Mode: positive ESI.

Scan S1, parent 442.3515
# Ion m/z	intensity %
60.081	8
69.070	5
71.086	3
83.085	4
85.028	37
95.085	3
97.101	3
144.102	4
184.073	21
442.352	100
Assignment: CAR 18:1;O, C25H47NO5, [M+H]+; acylcarnitine by its class-specific fragments. tR 816 s.
Annotated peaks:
60.081: C3H10N+
69.070: C5H9+
71.086: C5H11+
83.085: C6H11+
85.028: C4H5O2+
95.085: C7H11+
97.101: C7H13+
144.102: C7H14NO2+
184.073: C9H12O4+•
442.352: C25H48NO5+ (precursor)

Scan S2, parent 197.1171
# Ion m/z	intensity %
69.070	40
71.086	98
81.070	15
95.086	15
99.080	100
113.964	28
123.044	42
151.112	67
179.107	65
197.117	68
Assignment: Likely formula C11H16O3 ([M+H]+, ion C11H17O3+). (p = 0.93). tR 817 s.
Annotated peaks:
69.070: C5H9+
71.086: C5H11+
81.070: C6H9+
95.086: C7H11+
99.080: C6H11O+ loss of C5H6O2
123.044: C7H7O2+ loss of C4H10O
151.112: C10H15O+ loss of CH2O2
179.107: C11H15O2+ loss of H2O
197.117: C11H17O3+ (precursor)

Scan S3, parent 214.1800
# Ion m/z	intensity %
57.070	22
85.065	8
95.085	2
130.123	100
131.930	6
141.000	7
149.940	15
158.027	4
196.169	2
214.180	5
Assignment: The ion is C12H24NO2+. (p = 0.93). tR 820 s.
Annotated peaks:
57.070: C4H9+
85.065: C5H9O+
130.123: C7H16NO+ loss of C5H8O
214.180: C12H24NO2+ (precursor)

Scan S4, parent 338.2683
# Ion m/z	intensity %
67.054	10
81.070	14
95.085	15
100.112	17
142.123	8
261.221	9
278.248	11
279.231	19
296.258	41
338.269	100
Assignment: The ion is C20H36NO3+. (p = 1.00). tR 822 s.
Annotated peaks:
67.054: C5H7+
81.070: C6H9+
95.085: C7H11+
100.112: C6H14N+
142.123: C8H16NO+
261.221: C18H29O+ loss of C2H7NO2
278.248: C18H32NO+ loss of C2H4O2
279.231: C18H31O2+ loss of C2H5NO
296.258: C18H34NO2+ loss of C2H2O
338.269: C20H36NO3+ (precursor)

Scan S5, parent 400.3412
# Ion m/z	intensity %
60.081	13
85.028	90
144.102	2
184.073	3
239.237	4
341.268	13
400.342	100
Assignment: The ion is C23H46NO4+. Likely class: Fatty Acyls. (p = 1.00). tR 824 s.
Annotated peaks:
60.081: C3H10N+
85.028: C4H5O2+
239.237: C16H31O+
341.268: C20H37O4+ loss of C3H9N
400.342: C23H46NO4+ (precursor)

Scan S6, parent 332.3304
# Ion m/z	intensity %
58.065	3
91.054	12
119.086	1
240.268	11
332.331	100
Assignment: Benzyl-dimethyl-tetradecylammonium, CCCCCCCCCCCCCC[N+](C)(C)Cc1ccccc1 or a close isomer (C23H42N, [M]+). Likely class: Benzene and substituted derivatives. (p = 0.96). tR 824 s.
Annotated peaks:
58.065: C3H8N+
91.054: C7H7+
119.086: C9H11+
240.268: C16H34N+ loss of C7H8
332.331: C23H42N+ (precursor)
Candidates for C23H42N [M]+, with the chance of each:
Benzyl-dimethyl-tetradecylammonium, CCCCCCCCCCCCCC[N+](C)(C)Cc1ccccc1 0.96
not listed 0.04

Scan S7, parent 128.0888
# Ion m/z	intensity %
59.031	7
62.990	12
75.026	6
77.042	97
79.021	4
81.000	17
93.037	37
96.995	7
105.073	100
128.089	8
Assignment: Unknown. tR 824 s.

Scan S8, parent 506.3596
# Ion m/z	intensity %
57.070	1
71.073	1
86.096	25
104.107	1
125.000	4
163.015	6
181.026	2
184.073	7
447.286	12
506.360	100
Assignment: The ion is C26H53NO6P+. Likely class: Glycerophospholipids. (p = 1.00). tR 829 s.
Annotated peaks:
57.070: C4H9+
86.096: C5H12N+
104.107: C5H14NO+
125.000: C2H6O4P+
163.015: C5H8O4P+
181.026: C5H10O5P+
184.073: C5H15NO4P+
447.286: C23H44O6P+ loss of C3H9N
506.360: C26H53NO6P+ (precursor)

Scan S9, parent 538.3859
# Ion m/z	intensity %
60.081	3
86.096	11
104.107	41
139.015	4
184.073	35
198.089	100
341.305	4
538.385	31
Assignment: Fragments are those of a lysophosphatidylcholine. Mass fits LPC 19:0, C27H56NO7P, as [M+H]+. Branching and the place of the chain on the backbone are not determined. tR 830 s.
Annotated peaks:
86.096: C5H12N+
104.107: C5H14NO+
184.073: C5H15NO4P+
198.089: C6H17NO4P+
341.305: C21H41O3+
538.385: C27H57NO7P+ (precursor)

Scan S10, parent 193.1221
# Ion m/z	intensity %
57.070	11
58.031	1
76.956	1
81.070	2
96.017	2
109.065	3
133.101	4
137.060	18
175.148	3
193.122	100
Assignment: Likely formula C12H16O2 ([M+H]+, ion C12H17O2+). (p = 0.93). tR 836 s.
Annotated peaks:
57.070: C4H9+
81.070: C6H9+
109.065: C7H9O+ loss of C5H8O
133.101: C10H13+ loss of C2H4O2
137.060: C8H9O2+ loss of C4H8
193.122: C12H17O2+ (precursor)
Candidates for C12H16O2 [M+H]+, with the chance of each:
3-tert-butyl-4-methoxybenzaldehyde, COc1ccc(C=O)cc1C(C)(C)C 0.10
5-tert-butyl-2-methoxybenzaldehyde, COc1ccc(C(C)(C)C)cc1C=O 0.05
not listed 0.85

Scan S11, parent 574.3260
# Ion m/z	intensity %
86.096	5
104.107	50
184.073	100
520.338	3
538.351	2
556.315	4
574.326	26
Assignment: The ion is C26H54ClNO8P+. Likely class: Glycerophospholipids. (p = 0.90). tR 838 s.
Annotated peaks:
86.096: C5H12N+
104.107: C5H14NO+
556.315: C26H52ClNO7P+ loss of H2O
574.326: C26H54ClNO8P+ (precursor)
Candidates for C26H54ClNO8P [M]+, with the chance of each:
CCCCCCCCC(O)C(Cl)CCCCCCCC(=O)OC(CO)CO[P+]([O-])(O)OCC[N+](C)(C)C 0.14
not listed 0.86

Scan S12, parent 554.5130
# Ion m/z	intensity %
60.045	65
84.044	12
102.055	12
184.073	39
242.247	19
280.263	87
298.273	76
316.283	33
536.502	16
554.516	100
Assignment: Formula only (level 4): C34H67NO4, [M+H]+. tR 841 s.
Annotated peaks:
60.045: C2H6NO+
84.044: C4H6NO+
102.055: C4H8NO2+
242.247: C15H32NO+
280.263: C18H34NO+
298.273: C18H36NO2+
316.283: C18H38NO3+
536.502: C34H66NO3+ loss of H2O
554.516: C34H68NO4+ (precursor)

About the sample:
Organism or sample type: Homo sapiens
Preparation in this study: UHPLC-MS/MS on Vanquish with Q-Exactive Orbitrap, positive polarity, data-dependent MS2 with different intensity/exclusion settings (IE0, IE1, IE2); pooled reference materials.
Material: cord serum
Method: LC-MS/MS positive, data-dependent MS2 setting IE0
Dataset: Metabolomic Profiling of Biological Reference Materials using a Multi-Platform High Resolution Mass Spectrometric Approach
Tags: Metabolomics, Biofluid
Accession: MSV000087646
